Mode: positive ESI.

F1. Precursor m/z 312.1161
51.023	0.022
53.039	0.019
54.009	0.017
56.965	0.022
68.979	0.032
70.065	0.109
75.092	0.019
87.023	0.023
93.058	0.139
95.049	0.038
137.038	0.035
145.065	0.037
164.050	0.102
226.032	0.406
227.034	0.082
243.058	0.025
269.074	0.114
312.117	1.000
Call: Ion formula C17H18N3OS+; adduct and structure open. Likely class: Benzothiazepines. RT = 4.8 min.
Annotated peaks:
- 51.023: C4H3+
- 53.039: C4H5+
- 68.979: C3HS+
- 70.065: C4H8N+
- 75.092: C3H11N2+
- 93.058: C6H7N+•
- 95.049: C6H7O+
- 145.065: C10H9O+
- 226.032: C13H8NOS+
- 243.058: C13H11N2OS+
- 269.074: C15H13N2OS+
- 312.117: C17H18N3OS+ (precursor)

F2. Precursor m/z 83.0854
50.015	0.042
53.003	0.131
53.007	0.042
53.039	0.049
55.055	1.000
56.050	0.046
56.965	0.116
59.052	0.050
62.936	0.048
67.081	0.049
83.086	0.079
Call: Ion formula C6H11+; adduct and structure open. May be an in-source fragment. RT = 2.8 min.
Annotated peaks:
- 53.039: C4H5+
- 55.055: C4H7+
- 83.086: C6H11+ (precursor)

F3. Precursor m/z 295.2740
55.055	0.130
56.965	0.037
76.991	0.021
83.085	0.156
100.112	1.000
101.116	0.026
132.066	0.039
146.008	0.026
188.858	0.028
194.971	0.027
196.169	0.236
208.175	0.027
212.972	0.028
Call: Ion formula C18H35N2O+; adduct and structure open. RT = 2.8 min.
Annotated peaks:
- 55.055: C4H7+
- 83.085: C6H11+
- 100.112: C6H14N+
- 196.169: C12H22NO+

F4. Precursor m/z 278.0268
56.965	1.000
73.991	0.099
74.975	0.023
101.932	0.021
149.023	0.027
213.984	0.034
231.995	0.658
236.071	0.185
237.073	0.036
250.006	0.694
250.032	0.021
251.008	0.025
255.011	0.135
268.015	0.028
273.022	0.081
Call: Unassigned. RT = 8.6 min

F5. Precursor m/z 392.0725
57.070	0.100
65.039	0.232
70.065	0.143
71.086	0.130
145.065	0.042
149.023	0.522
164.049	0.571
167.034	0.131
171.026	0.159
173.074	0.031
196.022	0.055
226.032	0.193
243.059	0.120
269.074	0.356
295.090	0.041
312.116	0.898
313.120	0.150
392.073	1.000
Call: Ion C17H18N3O4S2+, likely [M+H]+ of C17H17N3O4S2; structure open. Likely class: Benzothiazepines. RT = 4.9 min.
Annotated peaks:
- 57.070: C4H9+
- 65.039: C5H5+
- 70.065: C4H8N+
- 71.086: C5H11+
- 145.065: C10H9O+
- 149.023: C8H5O3+
- 167.034: C8H7O4+
- 243.059: C13H11N2OS+
- 269.074: C15H13N2OS+
- 295.090: C17H15N2OS+
- 312.116: C17H18N3OS+
- 392.073: C17H18N3O4S2+ (precursor)
Structure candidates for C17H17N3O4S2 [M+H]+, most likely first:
- O=S(=O)(O)Oc1ccc2c(c1)Sc1ccccc1C(N1CCNCC1)=N2 (in silico): 19%
- none of these: 81%

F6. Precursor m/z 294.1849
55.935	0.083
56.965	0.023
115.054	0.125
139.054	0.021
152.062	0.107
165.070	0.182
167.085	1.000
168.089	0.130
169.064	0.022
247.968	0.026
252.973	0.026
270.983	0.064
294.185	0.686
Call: Ion formula C20H24NO+; adduct and structure open. RT = 9.2 min.
Annotated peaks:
- 115.054: C9H7+
- 152.062: C12H8+•
- 165.070: C13H9+
- 167.085: C13H11+
- 294.185: C20H24NO+ (precursor)

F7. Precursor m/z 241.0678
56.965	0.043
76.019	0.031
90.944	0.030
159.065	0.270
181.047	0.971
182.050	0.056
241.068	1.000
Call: Best structure, with high confidence: triacetin, CC(=O)OCC(COC(C)=O)OC(C)=O (C9H14O6, [M+Na]+). Likely class: Glycerolipids. RT = 6.9 min.
Annotated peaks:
- 159.065: C7H11O4+
- 181.047: C7H10NaO4+
- 241.068: C9H14NaO6+ (precursor)
Structure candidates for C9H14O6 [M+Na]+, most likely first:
- triacetin, CC(=O)OCC(COC(C)=O)OC(C)=O: 90%
- none of these: 10%

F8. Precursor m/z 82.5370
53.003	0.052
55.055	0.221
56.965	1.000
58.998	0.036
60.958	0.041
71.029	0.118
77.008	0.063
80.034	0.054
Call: Unknown. RT = 3.5 min

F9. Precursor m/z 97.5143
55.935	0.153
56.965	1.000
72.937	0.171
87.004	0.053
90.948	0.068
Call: Not annotated. RT = 8.4 min

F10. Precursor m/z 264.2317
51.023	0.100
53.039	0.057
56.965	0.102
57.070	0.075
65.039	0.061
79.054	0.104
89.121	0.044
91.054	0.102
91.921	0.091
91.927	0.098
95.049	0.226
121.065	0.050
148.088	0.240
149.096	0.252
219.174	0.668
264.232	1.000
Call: Tentative composition C17H30NO+. RT = 9.8 min.
Annotated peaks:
- 51.023: C4H3+
- 53.039: C4H5+
- 57.070: C4H9+
- 65.039: C5H5+
- 79.054: C6H7+
- 91.054: C7H7+
- 95.049: C6H7O+
- 121.065: C8H9O+
- 148.088: C10H12O+•
- 149.096: C10H13O+
- 219.174: C15H23O+
- 264.232: C17H30NO+ (precursor)

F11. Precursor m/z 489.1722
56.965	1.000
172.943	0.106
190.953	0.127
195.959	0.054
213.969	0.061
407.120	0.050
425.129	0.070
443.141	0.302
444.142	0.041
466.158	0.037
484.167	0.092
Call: No annotation. RT = 8.3 min

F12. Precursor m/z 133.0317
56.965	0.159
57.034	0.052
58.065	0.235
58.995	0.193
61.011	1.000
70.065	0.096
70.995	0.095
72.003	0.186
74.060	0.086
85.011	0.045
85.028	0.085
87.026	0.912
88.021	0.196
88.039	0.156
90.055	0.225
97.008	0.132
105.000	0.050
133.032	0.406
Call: Ion formula C5H9O2S+; adduct and structure open. This ion alone may not settle the call. RT = 1.4 min.
Annotated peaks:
- 57.034: C3H5O+
- 58.995: C2H3S+
- 61.011: C2H5S+
- 70.995: C3H3S+
- 85.011: C4H5S+
- 85.028: C4H5O2+
- 87.026: C4H7S+
- 105.000: C3H5O2S+
- 133.032: C5H9O2S+ (precursor)

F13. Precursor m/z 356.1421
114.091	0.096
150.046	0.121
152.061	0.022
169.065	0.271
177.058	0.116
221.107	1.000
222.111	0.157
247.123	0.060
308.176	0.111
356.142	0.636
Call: Ion C19H22N3O2S+, likely [M+H]+ of C19H21N3O2S; structure open. Likely class: Benzothiazepines. RT = 6.5 min.
Annotated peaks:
- 114.091: C6H12NO+
- 169.065: C12H9O+
- 177.058: C13H7N+•
- 221.107: C15H13N2+
- 247.123: C17H15N2+
- 308.176: C19H22N3O+
- 356.142: C19H22N3O2S+ (precursor)
Structure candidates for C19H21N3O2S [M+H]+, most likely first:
- O=S1c2ccccc2N=C(N2CCN(CCO)CC2)c2ccccc21 (in silico): 22%
- none of these: 78%

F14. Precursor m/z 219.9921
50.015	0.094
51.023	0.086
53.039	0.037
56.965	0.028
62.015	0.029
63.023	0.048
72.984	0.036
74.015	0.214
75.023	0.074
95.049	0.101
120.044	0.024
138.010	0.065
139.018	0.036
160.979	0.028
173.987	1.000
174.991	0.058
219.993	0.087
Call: Ion C8H8Cl2NO2+, likely [M+H]+ of C8H7Cl2NO2; structure open. RT = 9.5 min.
Annotated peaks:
- 51.023: C4H3+
- 63.023: C5H3+
- 95.049: C6H7O+
- 138.010: C7H5ClN+
- 173.987: C7H6Cl2N+
- 219.993: C8H8Cl2NO2+ (precursor)
Structure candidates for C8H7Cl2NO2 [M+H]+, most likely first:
- 2-(2,6-dichloroanilino)acetic acid, O=C(O)CNc1c(Cl)cccc1Cl: 21%
- 2-(2,3-dichloroanilino)acetic acid, O=C(O)CNc1cccc(Cl)c1Cl: 10%
- none of these: 69%

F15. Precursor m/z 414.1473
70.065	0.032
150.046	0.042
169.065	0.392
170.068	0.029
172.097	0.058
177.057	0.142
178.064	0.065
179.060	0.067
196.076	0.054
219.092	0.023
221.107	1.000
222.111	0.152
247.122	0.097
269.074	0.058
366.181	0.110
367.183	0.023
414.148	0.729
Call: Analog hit: Quetiapine Sulfoxide | O=S1c2ccccc2N=C(N2CCN(CCOCCO)CC2)c2ccccc21 | [M+H]+ | delta +13.9793 | +O -H2. 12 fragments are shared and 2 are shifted. That gives C21H23N3O4S ([M+H]+). Suggests CH2 oxidized to a carbonyl. The link is tentative. RT = 6.7 min.
Annotated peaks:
- 70.065: C4H8N+
- 172.097: C8H14NO3+
- 179.060: C12H7N2+
- 219.092: C15H11N2+
- 221.107: C15H13N2+
- 247.122: C17H15N2+
- 269.074: C15H13N2OS+
- 366.181: C21H24N3O3+
- 414.148: C21H24N3O4S+ (precursor)

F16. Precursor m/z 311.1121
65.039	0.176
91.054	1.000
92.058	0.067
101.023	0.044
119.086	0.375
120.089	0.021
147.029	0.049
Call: Ion C15H19O7+, likely [M+H]+ of C15H18O7; structure open. RT = 9.7 min.
Annotated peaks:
- 65.039: C5H5+
- 91.054: C7H7+
- 101.023: C4H5O3+
- 119.086: C9H11+
- 147.029: C5H7O5+

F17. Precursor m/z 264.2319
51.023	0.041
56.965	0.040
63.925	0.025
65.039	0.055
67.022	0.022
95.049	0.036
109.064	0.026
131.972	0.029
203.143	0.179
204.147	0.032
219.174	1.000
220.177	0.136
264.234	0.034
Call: Ion formula C17H30NO+; adduct and structure open. Likely class: Benzene and substituted derivatives. RT = 9.3 min.
Annotated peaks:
- 51.023: C4H3+
- 65.039: C5H5+
- 219.174: C15H23O+
- 264.234: C17H30NO+ (precursor)

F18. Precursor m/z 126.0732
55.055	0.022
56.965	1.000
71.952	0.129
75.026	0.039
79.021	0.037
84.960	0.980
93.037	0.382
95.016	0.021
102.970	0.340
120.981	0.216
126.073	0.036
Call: Unassigned. RT = 7.0 min

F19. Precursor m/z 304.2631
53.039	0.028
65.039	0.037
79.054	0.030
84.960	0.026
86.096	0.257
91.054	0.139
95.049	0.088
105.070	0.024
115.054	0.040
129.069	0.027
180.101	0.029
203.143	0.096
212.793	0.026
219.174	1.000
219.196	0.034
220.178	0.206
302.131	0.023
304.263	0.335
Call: Ion C20H34NO+, likely [M+H]+ of C20H33NO; structure open. RT = 10.1 min.
Annotated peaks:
- 86.096: C5H12N+
- 91.054: C7H7+
- 95.049: C6H7O+
- 203.143: C14H19O+
- 219.174: C15H23O+
- 304.263: C20H34NO+ (precursor)
Structure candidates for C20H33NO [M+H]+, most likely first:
- 2,6-ditert-butyl-4-(piperidin-1-ylmethyl)phenol, CC(C)(C)c1cc(CN2CCCCC2)cc(C(C)(C)C)c1O: 30%
- 2,4-ditert-butyl-6-(piperidin-1-ylmethyl)phenol, CC(C)(C)c1cc(CN2CCCCC2)c(O)c(C(C)(C)C)c1: 9%
- CC(C)(C)CC(C)(C)c1ccc(O)c(CN2CCCCC2)c1: 4%
- none of these: 57%

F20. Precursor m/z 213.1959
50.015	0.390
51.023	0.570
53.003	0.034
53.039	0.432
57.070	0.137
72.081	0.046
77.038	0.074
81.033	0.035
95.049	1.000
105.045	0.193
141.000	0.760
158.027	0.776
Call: Ion formula C12H25N2O+; adduct and structure open. This ion alone may not settle the call. RT = 2.8 min.
Annotated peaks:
- 50.015: C4H2+•
- 51.023: C4H3+
- 53.039: C4H5+
- 57.070: C4H9+
- 72.081: C4H10N+
- 77.038: C6H5+
- 95.049: C6H7O+

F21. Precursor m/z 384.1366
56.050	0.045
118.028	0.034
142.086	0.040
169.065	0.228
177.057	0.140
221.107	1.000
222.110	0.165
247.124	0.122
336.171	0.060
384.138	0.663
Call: Ion formula C20H22N3O3S+; adduct and structure open. RT = 7.2 min.
Annotated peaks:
- 56.050: C3H6N+
- 169.065: C12H9O+
- 221.107: C15H13N2+
- 247.124: C17H15N2+
- 336.171: C20H22N3O2+
- 384.138: C20H22N3O3S+ (precursor)

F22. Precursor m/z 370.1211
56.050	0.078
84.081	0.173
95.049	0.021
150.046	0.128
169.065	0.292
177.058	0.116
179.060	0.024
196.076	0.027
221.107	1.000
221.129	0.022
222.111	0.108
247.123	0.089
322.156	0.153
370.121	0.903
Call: Ion C19H20N3O3S+, likely [M+H]+ of C19H19N3O3S; structure open. RT = 6.6 min.
Annotated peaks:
- 56.050: C3H6N+
- 84.081: C5H10N+
- 177.058: C7H13O3S+
- 221.107: C15H13N2+
- 247.123: C17H15N2+
- 322.156: C19H20N3O2+
- 370.121: C19H20N3O3S+ (precursor)

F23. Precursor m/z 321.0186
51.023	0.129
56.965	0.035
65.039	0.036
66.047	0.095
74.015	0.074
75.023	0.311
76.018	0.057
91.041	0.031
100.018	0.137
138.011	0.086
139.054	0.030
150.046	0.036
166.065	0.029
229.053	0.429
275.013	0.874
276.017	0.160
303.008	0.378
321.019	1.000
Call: [M+H]+ of C15H10Cl2N2O2. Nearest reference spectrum lorazepam, O=C1Nc2ccc(Cl)cc2C(c2ccccc2Cl)=NC1O; the fit is partial, so an isomer is as likely. The spectrum does not separate it from O=C1N=C(c2ccccc2Cl)c2cc(Cl)ccc2NC1O. Class: Benzodiazepines. RT = 9.0 min.
Annotated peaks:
- 138.011: C7H5ClN+
- 229.053: C13H10ClN2+
- 275.013: C14H9Cl2N2+
- 303.008: C15H9Cl2N2O+
- 321.019: C15H11Cl2N2O2+ (precursor)

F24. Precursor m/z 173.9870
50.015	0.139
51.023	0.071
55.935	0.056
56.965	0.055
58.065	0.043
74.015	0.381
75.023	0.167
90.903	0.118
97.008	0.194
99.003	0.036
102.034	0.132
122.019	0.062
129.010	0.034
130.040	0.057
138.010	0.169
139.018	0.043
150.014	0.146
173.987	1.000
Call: Ion formula C7H6Cl2N+; adduct and structure open. May be an in-source fragment. RT = 9.5 min.
Annotated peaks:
- 50.015: C4H2+•
- 51.023: C4H3+
- 138.010: C7H5ClN+
- 139.018: C7H6ClN+•
- 173.987: C7H6Cl2N+ (precursor)

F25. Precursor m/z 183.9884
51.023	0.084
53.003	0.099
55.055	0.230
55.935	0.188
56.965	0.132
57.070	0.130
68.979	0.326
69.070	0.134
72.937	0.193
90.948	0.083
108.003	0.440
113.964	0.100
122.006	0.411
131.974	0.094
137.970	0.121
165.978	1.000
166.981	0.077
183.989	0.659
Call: Ion C7H6NOS2+, likely [M+H]+ of C7H5NOS2; structure open. RT = 8.4 min.
Annotated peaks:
- 51.023: C4H3+
- 53.003: C3HO+
- 68.979: C3HS+
- 108.003: C6H4S+•
- 122.006: C6H4NS+
- 165.978: C7H4NS2+
- 183.989: C7H6NOS2+ (precursor)
Structure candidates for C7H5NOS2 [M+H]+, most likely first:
- 2-hydroxysulfanyl-1,3-benzothiazole, OSc1nc2ccccc2s1: 29%
- N-(1,2-benzodithiol-3-ylidene)hydroxylamine, ON=c1ssc2ccccc12: 7%
- none of these: 64%

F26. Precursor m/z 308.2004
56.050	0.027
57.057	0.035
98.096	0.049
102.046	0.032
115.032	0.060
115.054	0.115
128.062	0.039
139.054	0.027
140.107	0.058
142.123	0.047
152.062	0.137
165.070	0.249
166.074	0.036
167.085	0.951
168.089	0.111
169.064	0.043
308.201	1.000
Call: Neutral formula C21H25NO ([M+H]+); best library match benztropine, SMILES CN1C2CCC1CC(OC(c1ccccc1)c1ccccc1)C2. Belongs to Benzenoids > Benzene and substituted derivatives. RT = 9.4 min.
Annotated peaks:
- 98.096: C6H12N+
- 115.054: C9H7+
- 139.054: C11H7+
- 140.107: C8H14NO+ (*OC1CC2CCC(C1)N2C)
- 142.123: C8H16NO+ (*OC1CC2CCC(C1)N2C)
- 152.062: C12H8+•
- 165.070: C13H9+
- 167.085: C13H11+ (*C(c1ccccc1)c1ccccc1)
- 169.064: C12H9O+
- 308.201: C21H26NO+ (precursor)

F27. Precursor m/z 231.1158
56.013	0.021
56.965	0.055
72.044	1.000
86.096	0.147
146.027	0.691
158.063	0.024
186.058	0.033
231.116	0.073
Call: Ion C10H19N2O2S+, likely [M+H]+ of C10H18N2O2S; structure open. RT = 7.4 min.
Annotated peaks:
- 72.044: C3H6NO+
- 86.096: C5H12N+
- 146.027: C5H8NO2S+
- 231.116: C10H19N2O2S+ (precursor)
Structure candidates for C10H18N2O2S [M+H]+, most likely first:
- CN(C)C(=O)SCC(=O)N1CCCCC1 (in silico): 15%
- none of these: 85%

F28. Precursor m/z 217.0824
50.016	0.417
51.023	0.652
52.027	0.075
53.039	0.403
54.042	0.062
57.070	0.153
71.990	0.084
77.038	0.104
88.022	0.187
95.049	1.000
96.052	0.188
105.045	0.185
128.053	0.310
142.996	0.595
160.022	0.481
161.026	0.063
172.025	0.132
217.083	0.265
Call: Ion formula C11H14NaO3+; adduct and structure open. This ion alone may not settle the call. RT = 8.2 min.
Annotated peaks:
- 50.016: C4H2+•
- 51.023: C4H3+
- 53.039: C4H5+
- 57.070: C4H9+
- 77.038: C6H5+
- 95.049: C6H7O+
- 217.083: C11H14NaO3+ (precursor)

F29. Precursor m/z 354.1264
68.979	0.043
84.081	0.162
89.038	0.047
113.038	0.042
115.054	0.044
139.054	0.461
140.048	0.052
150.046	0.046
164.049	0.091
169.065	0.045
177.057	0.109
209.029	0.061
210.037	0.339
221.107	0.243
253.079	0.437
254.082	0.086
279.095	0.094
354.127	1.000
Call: Ion C19H20N3O2S+, likely [M+H]+ of C19H19N3O2S; structure open. Likely class: Benzothiazepines. RT = 7.2 min.
Annotated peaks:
- 68.979: C3HS+
- 84.081: C5H10N+
- 89.038: C7H5+
- 113.038: C9H5+
- 115.054: C9H7+
- 169.065: C12H9O+
- 209.029: C13H7NS+•
- 210.037: C13H8NS+
- 221.107: C15H13N2+
- 253.079: C15H13N2S+
- 279.095: C17H15N2S+
- 354.127: C19H20N3O2S+ (precursor)
Structure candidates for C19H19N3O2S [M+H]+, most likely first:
- O=C(O)CN1CCN(C2=Nc3ccccc3Sc3ccccc32)CC1 (in silico): 19%
- none of these: 81%

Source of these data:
Sample origin: Homo sapiens
Mass spectrometer: Q Exactive
Material: plasma
Clinical group: first episode psychosis
Data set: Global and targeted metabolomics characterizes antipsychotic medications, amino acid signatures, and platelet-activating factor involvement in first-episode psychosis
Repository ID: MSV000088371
